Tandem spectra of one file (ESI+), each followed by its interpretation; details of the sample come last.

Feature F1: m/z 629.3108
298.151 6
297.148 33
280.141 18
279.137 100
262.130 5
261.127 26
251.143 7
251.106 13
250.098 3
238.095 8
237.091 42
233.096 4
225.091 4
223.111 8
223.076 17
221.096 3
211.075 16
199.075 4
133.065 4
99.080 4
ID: The ion is C38H45O8+. Estimated probability 0.99. Retention 2.3 min.
Peak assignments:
  297.148 C19H21O3+
  279.137 C19H19O2+
  261.127 C19H17O+
  251.143 C18H19O+
  251.106 C17H15O2+
  237.091 C16H13O2+
  225.091 C15H13O2+
  223.111 C16H15O+
  223.076 C15H11O2+
  211.075 C14H11O2+
  199.075 C13H11O2+

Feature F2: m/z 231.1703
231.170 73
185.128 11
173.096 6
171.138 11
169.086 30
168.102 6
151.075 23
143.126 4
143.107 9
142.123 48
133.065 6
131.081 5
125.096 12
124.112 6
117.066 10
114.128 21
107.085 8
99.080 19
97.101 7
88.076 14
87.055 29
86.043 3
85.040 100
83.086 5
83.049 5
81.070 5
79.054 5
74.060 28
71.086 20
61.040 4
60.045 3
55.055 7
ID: Likely formula C11H22N2O3 ([M+H]+, ion C11H23N2O3+). Estimated probability 0.94. Retention 2.3 min.
Peak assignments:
  231.170 precursor
  185.128 C9H17N2O2+ (C2H6O lost)
  171.138 C10H19O2+ (CH4N2O lost)
  168.102 C9H14NO2+ (C2H9NO lost)
  143.107 C8H15O2+ (C3H8N2O lost)
  142.123 C8H16NO+ (C3H7NO2 lost)
  131.081 C5H11N2O2+
  124.112 C8H14N+
  117.066 C4H9N2O2+
  114.128 C7H16N+
  107.085 C8H11+
  99.080 C6H11O+
  97.101 C7H13+
  88.076 C4H10NO+
  87.055 C3H7N2O+
  85.040 C3H5N2O+
  83.086 C6H11+
  83.049 C5H7O+
  81.070 C6H9+
  79.054 C6H7+
  74.060 C3H8NO+
  71.086 C5H11+
  55.055 C4H7+

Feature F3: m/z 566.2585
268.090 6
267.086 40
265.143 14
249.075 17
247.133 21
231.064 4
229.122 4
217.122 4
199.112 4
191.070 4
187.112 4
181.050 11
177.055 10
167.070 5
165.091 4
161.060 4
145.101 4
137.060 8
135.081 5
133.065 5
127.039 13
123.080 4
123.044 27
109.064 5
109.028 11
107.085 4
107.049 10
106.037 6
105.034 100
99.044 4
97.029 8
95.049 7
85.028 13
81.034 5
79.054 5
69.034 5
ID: Likely formula C28H36O11 ([M+NH4]+, ion C28H40NO11+). Estimated probability 0.97. Retention 2.5 min.
Peak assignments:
  267.086 C13H15O6+
  265.143 C15H21O4+
  249.075 C13H13O5+
  247.133 C15H19O3+
  231.064 C13H11O4+
  199.112 C14H15O+
  191.070 C11H11O3+
  187.112 C13H15O+
  181.050 C9H9O4+
  177.055 C10H9O3+
  167.070 C9H11O3+
  137.060 C8H9O2+
  135.081 C9H11O+
  133.065 C9H9O+
  127.039 C6H7O3+
  123.044 C7H7O2+
  109.064 C7H9O+
  109.028 C6H5O2+
  107.049 C7H7O+
  105.034 C7H5O+
  99.044 C5H7O2+
  97.029 C5H5O2+
  95.049 C6H7O+
  85.028 C4H5O2+
  81.034 C5H5O+
  79.054 C6H7+
  69.034 C4H5O+

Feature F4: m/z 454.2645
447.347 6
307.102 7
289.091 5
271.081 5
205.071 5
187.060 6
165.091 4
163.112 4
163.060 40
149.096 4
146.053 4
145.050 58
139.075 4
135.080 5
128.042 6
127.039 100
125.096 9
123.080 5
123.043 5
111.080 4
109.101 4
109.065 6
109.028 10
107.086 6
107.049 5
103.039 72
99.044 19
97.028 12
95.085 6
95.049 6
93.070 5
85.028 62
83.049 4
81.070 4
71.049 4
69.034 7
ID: Likely formula C20H36O10 ([M+NH4]+, ion C20H40NO10+). Estimated probability 1.00. Retention 2.8 min.
Peak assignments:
  205.071 C8H13O6+
  187.060 C8H11O5+
  165.091 C10H13O2+
  163.112 C11H15O+
  163.060 C6H11O5+
  149.096 C10H13O+
  145.050 C6H9O4+
  139.075 C8H11O2+
  135.080 C9H11O+
  127.039 C6H7O3+
  111.080 C7H11O+
  109.101 C8H13+
  109.065 C7H9O+
  109.028 C6H5O2+
  107.086 C8H11+
  107.049 C7H7O+
  103.039 C4H7O3+
  99.044 C5H7O2+
  97.028 C5H5O2+
  95.085 C7H11+
  95.049 C6H7O+
  93.070 C7H9+
  85.028 C4H5O2+
  81.070 C6H9+
  71.049 C4H7O+
  69.034 C4H5O+

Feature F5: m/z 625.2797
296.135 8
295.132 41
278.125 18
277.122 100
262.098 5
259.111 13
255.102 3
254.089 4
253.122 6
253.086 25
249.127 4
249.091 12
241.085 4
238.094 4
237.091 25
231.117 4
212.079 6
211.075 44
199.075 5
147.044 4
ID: The ion is C38H41O8+. Estimated probability 0.99. Retention 2.6 min.
Peak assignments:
  295.132 C19H19O3+
  277.122 C19H17O2+
  259.111 C19H15O+
  253.122 C17H17O2+
  253.086 C16H13O3+
  249.127 C18H17O+
  249.091 C17H13O2+
  241.085 C15H13O3+
  237.091 C16H13O2+
  231.117 C18H15+
  211.075 C14H11O2+
  199.075 C13H11O2+
  147.044 C9H7O2+

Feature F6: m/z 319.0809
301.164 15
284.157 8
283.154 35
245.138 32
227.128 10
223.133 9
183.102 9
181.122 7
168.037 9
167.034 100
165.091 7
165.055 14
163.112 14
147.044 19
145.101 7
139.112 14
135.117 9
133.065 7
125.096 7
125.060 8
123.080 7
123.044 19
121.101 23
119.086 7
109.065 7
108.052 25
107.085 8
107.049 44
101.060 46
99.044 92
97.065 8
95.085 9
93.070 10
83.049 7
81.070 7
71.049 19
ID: Likely formula C16H14O7 ([M+H]+, ion C16H15O7+). Estimated probability 0.92. Retention 2.2 min.
Structure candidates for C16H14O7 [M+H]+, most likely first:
  0.09 O=Cc1c(O)cc(O)c2c1OC(c1ccc(O)c(O)c1)C(O)C2
  0.08 O=Cc1c(O)cc2c(c1O)CC(O)C(c1ccc(O)c(O)c1)O2
  0.83 none of these
Peak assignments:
  167.034 C8H7O4+
  165.055 C9H9O3+
  147.044 C9H7O2+
  133.065 C9H9O+
  125.060 C7H9O2+
  123.044 C7H7O2+
  119.086 C9H11+
  109.065 C7H9O+
  107.085 C8H11+
  107.049 C7H7O+
  101.060 C5H9O2+
  99.044 C5H7O2+
  97.065 C6H9O+
  93.070 C7H9+
  83.049 C5H7O+
  81.070 C6H9+
  71.049 C4H7O+

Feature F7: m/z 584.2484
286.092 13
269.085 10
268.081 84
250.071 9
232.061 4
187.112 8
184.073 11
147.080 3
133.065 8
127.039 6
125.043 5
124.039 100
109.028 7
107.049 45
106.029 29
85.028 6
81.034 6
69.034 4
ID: The ion is C31H38NO10+. Estimated probability 0.98. Retention 2.4 min.
Peak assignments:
  286.092 C12H16NO7+
  268.081 C12H14NO6+
  250.071 C12H12NO5+
  187.112 C13H15O+
  133.065 C9H9O+
  127.039 C6H7O3+
  124.039 C6H6NO2+
  109.028 C6H5O2+
  107.049 C7H7O+
  106.029 C6H4NO+
  85.028 C4H5O2+
  81.034 C5H5O+

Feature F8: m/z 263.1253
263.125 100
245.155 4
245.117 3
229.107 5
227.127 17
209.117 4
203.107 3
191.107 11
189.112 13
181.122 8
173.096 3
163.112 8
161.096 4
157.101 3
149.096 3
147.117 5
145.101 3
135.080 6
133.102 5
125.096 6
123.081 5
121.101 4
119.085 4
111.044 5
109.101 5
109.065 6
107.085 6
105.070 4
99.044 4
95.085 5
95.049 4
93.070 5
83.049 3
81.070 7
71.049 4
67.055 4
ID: The ion is C13H20NaO4+. This ion alone may not settle the call. Estimated probability 0.95. Retention 2.4 min.
Peak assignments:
  263.125 precursor
  227.127 C12H19O4+ (CHNa lost)
  209.117 C12H17O3+ (CH3NaO lost)
  203.107 C13H15O2+ (H5NaO2 lost)
  191.107 C12H15O2+ (CH5NaO2 lost)
  189.112 C9H17O4+ (C4H3Na lost)
  181.122 C11H17O2+ (C2H3NaO2 lost)
  173.096 C12H13O+ (CH7NaO3 lost)
  163.112 C11H15O+
  161.096 C11H13O+
  157.101 C12H13+
  149.096 C10H13O+
  147.117 C11H15+
  145.101 C11H13+
  135.080 C9H11O+
  133.102 C10H13+
  119.085 C9H11+
  111.044 C6H7O2+
  109.101 C8H13+
  109.065 C7H9O+
  107.085 C8H11+
  105.070 C8H9+
  99.044 C5H7O2+
  95.085 C7H11+
  95.049 C6H7O+
  93.070 C7H9+
  83.049 C5H7O+
  81.070 C6H9+
  71.049 C4H7O+
  67.055 C5H7+

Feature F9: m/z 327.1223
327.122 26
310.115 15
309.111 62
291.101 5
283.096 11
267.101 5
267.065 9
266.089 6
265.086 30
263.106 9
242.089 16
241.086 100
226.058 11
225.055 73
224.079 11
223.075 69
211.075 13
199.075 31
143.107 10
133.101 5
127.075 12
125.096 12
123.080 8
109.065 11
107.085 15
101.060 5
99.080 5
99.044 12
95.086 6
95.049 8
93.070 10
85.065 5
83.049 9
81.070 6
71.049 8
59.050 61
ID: The ion is C19H19O5+. Estimated probability 0.96. Retention 2.4 min.
Peak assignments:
  327.122 precursor
  309.111 C19H17O4+ (H2O lost)
  291.101 C19H15O3+ (2 H2O lost)
  283.096 C17H15O4+ (C2H4O lost)
  267.101 C17H15O3+ (C2H4O2 lost)
  267.065 C16H11O4+ (C3H8O lost)
  265.086 C17H13O3+ (C2H6O2 lost)
  263.106 C18H15O2+ (CH2O2 + H2O lost)
  241.086 C15H13O3+ (C4H6O2 lost)
  225.055 C14H9O3+
  223.075 C15H11O2+
  211.075 C14H11O2+
  199.075 C13H11O2+
  133.101 C10H13+
  127.075 C7H11O2+
  109.065 C7H9O+
  107.085 C8H11+
  101.060 C5H9O2+
  99.080 C6H11O+
  99.044 C5H7O2+
  95.086 C7H11+
  95.049 C6H7O+
  93.070 C7H9+
  85.065 C5H9O+
  83.049 C5H7O+
  81.070 C6H9+
  71.049 C4H7O+
  59.050 C3H7O+

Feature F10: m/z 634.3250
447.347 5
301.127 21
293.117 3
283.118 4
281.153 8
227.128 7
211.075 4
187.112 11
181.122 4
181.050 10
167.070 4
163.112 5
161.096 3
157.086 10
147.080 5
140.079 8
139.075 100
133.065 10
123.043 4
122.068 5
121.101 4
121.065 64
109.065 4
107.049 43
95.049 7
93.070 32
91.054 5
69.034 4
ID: Likely formula C33H44O11 ([M+NH4]+, ion C33H48NO11+). Estimated probability 0.97. Retention 2.6 min.
Peak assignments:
  301.127 C14H21O7+
  281.153 C19H21O2+
  227.128 C12H19O4+
  187.112 C13H15O+
  181.050 C9H9O4+
  163.112 C11H15O+
  157.086 C8H13O3+
  147.080 C10H11O+
  139.075 C8H11O2+
  133.065 C9H9O+
  123.043 C7H7O2+
  121.065 C8H9O+
  107.049 C7H7O+
  95.049 C6H7O+
  93.070 C7H9+
  91.054 C7H7+

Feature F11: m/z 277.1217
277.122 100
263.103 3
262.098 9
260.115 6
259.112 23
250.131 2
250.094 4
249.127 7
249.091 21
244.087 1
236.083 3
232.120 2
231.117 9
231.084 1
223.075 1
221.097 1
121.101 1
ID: The ion is C19H17O2+. Estimated probability 1.00. Retention 2.6 min.
Structure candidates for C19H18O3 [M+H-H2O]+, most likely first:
  0.06 CC12c3ccc4c(c3C(=O)c3occ(c31)CCC2O)CCC4
  0.04 O=C1C=CCCc2ccc(O)c(c2)-c2cc(ccc2O)CC1
  0.90 none of these
Peak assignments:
  277.122 precursor
  259.112 C19H15O+ (H2O lost)
  249.127 C18H17O+ (CO lost)
  249.091 C17H13O2+ (C2H4 lost)
  231.117 C18H15+ (CH2O2 lost)

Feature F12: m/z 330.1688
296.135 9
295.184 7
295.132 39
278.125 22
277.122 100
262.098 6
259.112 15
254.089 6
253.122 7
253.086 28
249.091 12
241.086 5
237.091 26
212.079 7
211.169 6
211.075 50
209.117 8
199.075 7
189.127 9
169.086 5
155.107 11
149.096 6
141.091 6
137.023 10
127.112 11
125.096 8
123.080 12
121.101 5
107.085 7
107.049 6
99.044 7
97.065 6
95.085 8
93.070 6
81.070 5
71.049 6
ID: Likely formula C19H20O4 ([M+NH4]+, ion C19H24NO4+). Estimated probability 0.95. Retention 2.7 min.
Peak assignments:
  295.132 C19H19O3+ (H2O + NH3 lost)
  277.122 C19H17O2+ (2 H2O + NH3 lost)
  259.112 C19H15O+ (H9NO3 lost)
  253.122 C17H17O2+ (C2H7NO2 lost)
  253.086 C16H13O3+ (C3H11NO lost)
  249.091 C17H13O2+ (C2H11NO2 lost)
  241.086 C15H13O3+ (C4H11NO lost)
  237.091 C16H13O2+ (C3H11NO2 lost)
  211.075 C14H11O2+
  209.117 C12H17O3+
  199.075 C13H11O2+
  189.127 C13H17O+
  169.086 C9H13O3+
  155.107 C9H15O2+
  149.096 C10H13O+
  141.091 C8H13O2+
  137.023 C7H5O3+
  127.112 C8H15O+
  107.085 C8H11+
  107.049 C7H7O+
  99.044 C5H7O2+
  97.065 C6H9O+
  95.085 C7H11+
  93.070 C7H9+
  81.070 C6H9+
  71.049 C4H7O+

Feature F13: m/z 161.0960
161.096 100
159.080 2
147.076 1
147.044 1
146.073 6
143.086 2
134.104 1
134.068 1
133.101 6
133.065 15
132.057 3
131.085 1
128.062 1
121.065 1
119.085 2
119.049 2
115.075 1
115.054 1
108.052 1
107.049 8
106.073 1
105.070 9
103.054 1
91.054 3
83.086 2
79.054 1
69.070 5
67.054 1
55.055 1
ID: The ion is C11H13O+. Estimated probability 1.00. Retention 2.2 min.
Peak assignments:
  161.096 precursor
  143.086 C11H11+ (H2O lost)
  133.101 C10H13+ (CO lost)
  133.065 C9H9O+ (C2H4 lost)
  121.065 C8H9O+ (C3H4 lost)
  119.085 C9H11+ (C2H2O lost)
  119.049 C8H7O+ (C3H6 lost)
  115.054 C9H7+ (C2H6O lost)
  107.049 C7H7O+ (C4H6 lost)
  105.070 C8H9+ (C3H4O lost)
  103.054 C8H7+ (C3H6O lost)
  91.054 C7H7+ (C4H6O lost)
  69.070 C5H9+ (C6H4O lost)
  67.054 C5H7+ (C6H6O lost)
  55.055 C4H7+

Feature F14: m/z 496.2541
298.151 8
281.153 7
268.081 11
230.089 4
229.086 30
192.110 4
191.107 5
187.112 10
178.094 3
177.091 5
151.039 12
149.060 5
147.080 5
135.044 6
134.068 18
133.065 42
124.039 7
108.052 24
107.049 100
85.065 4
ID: Likely formula C25H34O9 ([M+NH4]+, ion C25H38NO9+). Estimated probability 0.90. Retention 2.3 min.
Structure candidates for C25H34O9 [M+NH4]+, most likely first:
  0.52 OCC1OC(OC(CCc2ccc(O)cc2)CC(O)CCc2ccc(O)cc2)C(O)C(O)C1O
  0.06 OCC1OC(OC(CCc2ccc(O)cc2)C(O)CCCc2ccc(O)cc2)C(O)C(O)C1O
  0.42 none of these
Peak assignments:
  298.151 C11H24NO8+
  268.081 C12H14NO6+
  229.086 C14H13O3+
  191.107 C12H15O2+
  187.112 C13H15O+
  177.091 C11H13O2+
  151.039 C8H7O3+
  149.060 C9H9O2+
  147.080 C10H11O+
  135.044 C8H7O2+
  133.065 C9H9O+
  107.049 C7H7O+
  85.065 C5H9O+

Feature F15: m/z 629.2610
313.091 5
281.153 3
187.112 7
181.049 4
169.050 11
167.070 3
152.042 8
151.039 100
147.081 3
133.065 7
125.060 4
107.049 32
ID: The ion is C33H41O12+. Estimated probability 0.96. Retention 2.6 min.
Peak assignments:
  313.091 C14H17O8+
  187.112 C13H15O+
  169.050 C8H9O4+
  151.039 C8H7O3+
  133.065 C9H9O+
  107.049 C7H7O+

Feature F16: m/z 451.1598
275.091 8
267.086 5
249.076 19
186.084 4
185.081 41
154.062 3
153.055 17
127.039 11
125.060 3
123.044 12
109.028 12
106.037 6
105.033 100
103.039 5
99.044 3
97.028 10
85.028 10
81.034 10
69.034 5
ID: Likely formula C22H26O10 ([M+H]+, ion C22H27O10+). Estimated probability 0.93. Retention 2.7 min.
Structure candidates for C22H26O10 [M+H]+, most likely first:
  0.18 COc1cc(OC2OC(COC(=O)c3ccccc3)C(O)C(O)C2O)cc(OC)c1OC (in silico)
  0.82 none of these
Peak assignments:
  275.091 C15H15O5+
  267.086 C13H15O6+
  249.076 C13H13O5+
  185.081 C9H13O4+
  153.055 C8H9O3+
  127.039 C6H7O3+
  123.044 C7H7O2+
  109.028 C6H5O2+
  105.033 C7H5O+
  103.039 C4H7O3+
  97.028 C5H5O2+
  85.028 C4H5O2+
  81.034 C5H5O+
  69.034 C4H5O+

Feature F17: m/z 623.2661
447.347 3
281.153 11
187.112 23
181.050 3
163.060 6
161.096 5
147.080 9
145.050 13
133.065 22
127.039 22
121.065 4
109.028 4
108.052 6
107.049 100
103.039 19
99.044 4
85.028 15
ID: Likely formula C31H42O13 ([M+H]+, ion C31H43O13+). Estimated probability 0.96. Retention 2.4 min.
Peak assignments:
  281.153 C19H21O2+
  187.112 C13H15O+
  163.060 C6H11O5+
  161.096 C11H13O+
  147.080 C10H11O+
  145.050 C6H9O4+
  133.065 C9H9O+
  127.039 C6H7O3+
  107.049 C7H7O+
  103.039 C4H7O3+
  99.044 C5H7O2+
  85.028 C4H5O2+

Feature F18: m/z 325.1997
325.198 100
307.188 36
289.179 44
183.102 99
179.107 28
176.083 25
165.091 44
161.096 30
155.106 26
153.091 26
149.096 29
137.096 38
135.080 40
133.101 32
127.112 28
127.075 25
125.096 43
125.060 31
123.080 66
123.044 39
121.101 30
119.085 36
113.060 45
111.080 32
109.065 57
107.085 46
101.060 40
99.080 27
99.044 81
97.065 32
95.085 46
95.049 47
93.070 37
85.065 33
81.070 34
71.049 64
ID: Not annotated. Retention 2.6 min.

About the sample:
Organism or sample type: Homo sapiens
MS platform: Q Exactive
Study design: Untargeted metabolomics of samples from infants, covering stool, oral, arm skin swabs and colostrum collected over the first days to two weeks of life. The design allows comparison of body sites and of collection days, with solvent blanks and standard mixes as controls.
Extract: ethanol-water (9:1)
Time: day 8
Material: oral cavity swab
Method: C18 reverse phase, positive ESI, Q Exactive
